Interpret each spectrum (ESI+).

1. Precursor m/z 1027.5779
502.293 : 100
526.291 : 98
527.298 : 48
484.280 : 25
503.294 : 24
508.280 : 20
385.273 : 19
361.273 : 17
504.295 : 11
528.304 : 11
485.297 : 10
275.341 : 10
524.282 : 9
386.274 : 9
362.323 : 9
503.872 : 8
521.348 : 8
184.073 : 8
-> Not annotated. Observed at 395 s.

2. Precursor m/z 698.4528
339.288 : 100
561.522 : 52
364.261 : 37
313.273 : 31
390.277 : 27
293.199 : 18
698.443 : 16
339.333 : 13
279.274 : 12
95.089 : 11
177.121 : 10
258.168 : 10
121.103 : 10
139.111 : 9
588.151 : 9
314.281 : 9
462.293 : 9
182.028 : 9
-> No annotation. Observed at 637 s.

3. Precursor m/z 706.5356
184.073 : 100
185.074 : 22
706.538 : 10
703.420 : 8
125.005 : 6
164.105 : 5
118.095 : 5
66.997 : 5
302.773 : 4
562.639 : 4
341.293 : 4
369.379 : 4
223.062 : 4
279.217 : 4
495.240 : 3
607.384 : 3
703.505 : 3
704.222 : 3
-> phosphatidylcholine; PC 30:0; C38H76NO8P; [M+H]+. Sum composition; the individual chains are not resolved. Observed at 556 s.

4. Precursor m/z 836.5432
651.535 : 100
652.539 : 58
129.071 : 13 C10H9+
341.305 : 10 C21H41O3+
653.536 : 9 C39H73O7+
267.271 : 8
215.179 : 7 C16H23+
184.073 : 6
398.270 : 6 C25H36NO3+
168.182 : 5
145.102 : 5
86.097 : 5
106.056 : 5
147.118 : 5
200.157 : 5
256.982 : 5
448.995 : 5
88.037 : 4
-> PS 40:6, C46H78NO10P, [M+H]+; phosphatidylserine by its class-specific fragments. Only the total of carbons and double bonds is known. Observed at 378 s.

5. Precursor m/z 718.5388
577.520 : 100 C37H69O4+
578.523 : 44
184.074 : 21
239.240 : 18
579.527 : 17
135.115 : 10
265.251 : 8 C18H33O+
577.633 : 8
95.087 : 7
83.088 : 7
81.083 : 7
81.071 : 7
247.241 : 7 C18H31+
185.077 : 6
111.118 : 6 C8H15+
222.057 : 6
127.145 : 6
165.162 : 6
-> The ion is C39H77NO8P+. Class: Glycerophospholipids. Confidence 1.00. Observed at 521 s.

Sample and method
Species: Mus musculus
Acquired on: maXis
Method: extraction methanol-water (1:1); C18 positive ESI
Extract: methanol-water (1:1)
Sex: female
Health: healthy
Genotype: specific pathogen free
Project: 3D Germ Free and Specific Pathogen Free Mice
Keywords: mouse
Repository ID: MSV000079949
